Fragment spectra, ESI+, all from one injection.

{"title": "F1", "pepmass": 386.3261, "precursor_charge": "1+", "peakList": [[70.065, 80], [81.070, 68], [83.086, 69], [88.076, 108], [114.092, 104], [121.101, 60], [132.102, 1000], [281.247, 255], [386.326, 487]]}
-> Fragments: 281.247 C18H33O2+, 132.102 C6H14NO2+, 88.076 C4H10NO+. Composition C22H44NO4+; not identified further. Retention time: 149 s.

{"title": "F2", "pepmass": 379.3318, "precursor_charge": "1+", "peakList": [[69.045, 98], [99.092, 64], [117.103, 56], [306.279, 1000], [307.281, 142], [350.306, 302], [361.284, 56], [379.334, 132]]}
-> Main product ions: 350.306 C22H40NO2+, 306.279 C20H36NO+, 99.092 C5H11N2+, 69.045 C3H5N2+. Ion formula probably C23H43N2O2+. Retention time: 148 s.

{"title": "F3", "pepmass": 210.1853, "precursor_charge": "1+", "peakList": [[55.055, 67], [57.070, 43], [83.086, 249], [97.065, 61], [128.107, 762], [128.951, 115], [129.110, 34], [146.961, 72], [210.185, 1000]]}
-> Likely formula C13H23NO ([M+H]+, ion C13H24NO+). Retention time: 148 s.
Possible structures for C13H23NO [M+H]+ (probability): N,N-dicyclohexylformamide, O=CN(C1CCCCC1)C1CCCCC1 40%; N-cyclohexylcyclohexanecarboxamide, O=C(NC1CCCCC1)C1CCCCC1 7%; something else 53%

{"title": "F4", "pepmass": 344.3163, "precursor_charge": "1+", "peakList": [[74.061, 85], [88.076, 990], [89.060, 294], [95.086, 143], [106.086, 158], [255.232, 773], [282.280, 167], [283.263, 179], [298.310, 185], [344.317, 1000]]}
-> Main product ions: 298.310 C19H40NO+, 283.263 C18H35O2+, 282.280 C18H36NO+, 255.232 C16H31O2+, 106.086 C4H12NO2+, 88.076 C4H10NO+. Composition C20H42NO3+; not identified further. Retention time: 152 s.
Possible structures for C20H41NO3 [M+H]+ (probability): CCCCCCCCCCCCCCCCCNC(CO)C(=O)O 29%; N,N-bis(2-hydroxyethyl)hexadecanamide, CCCCCCCCCCCCCCCC(=O)N(CCO)CCO 5%; something else 66%

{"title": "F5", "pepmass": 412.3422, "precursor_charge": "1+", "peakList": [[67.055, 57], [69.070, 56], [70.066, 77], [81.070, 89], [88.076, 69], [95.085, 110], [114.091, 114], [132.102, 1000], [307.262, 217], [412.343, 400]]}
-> Main product ions: 307.262 C20H35O2+, 132.102 C6H14NO2+, 114.091 C6H12NO+, 95.085 C7H11+, 81.070 C6H9+, 70.066 C4H8N+. Composition C24H46NO4+; not identified further. Retention time: 151 s.

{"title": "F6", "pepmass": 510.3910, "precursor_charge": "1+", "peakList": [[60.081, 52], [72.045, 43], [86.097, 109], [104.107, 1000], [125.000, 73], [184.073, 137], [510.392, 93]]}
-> Assigned ions: 184.073 C5H15NO4P+, 125.000 C2H6O4P+, 104.107 C5H14NO+, 86.097 C5H12N+. Lipid LPC O-18:0 (C26H56NO6P, [M+H]+), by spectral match. Retention time: 148 s.

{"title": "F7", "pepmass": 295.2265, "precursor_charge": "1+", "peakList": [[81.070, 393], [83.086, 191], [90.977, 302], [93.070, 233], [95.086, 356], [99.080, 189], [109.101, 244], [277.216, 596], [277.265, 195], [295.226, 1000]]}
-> Assigned ions: 277.216 C18H29O2+, 95.086 C7H11+, 81.070 C6H9+. Composition C18H31O3+; not identified further. Retention time: 147 s.

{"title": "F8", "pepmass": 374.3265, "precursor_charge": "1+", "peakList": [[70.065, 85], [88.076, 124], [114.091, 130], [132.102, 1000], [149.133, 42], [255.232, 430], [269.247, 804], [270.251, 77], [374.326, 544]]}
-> Main product ions: 269.247 C17H33O2+, 255.232 C16H31O2+, 132.102 C6H14NO2+. Likely formula C21H43NO4 ([M+H]+, ion C21H44NO4+). Retention time: 149 s.
Possible structures for C21H43NO4 [M+H]+ (probability): 2-[bis(2-hydroxyethyl)amino]ethyl pentadecanoate, CCCCCCCCCCCCCCC(=O)OCCN(CCO)CCO 50%; something else 50%

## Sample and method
Mass spectrometer: Q Exactive
Sample: run type: blank
Title: ONR Primary - Rat - fecal
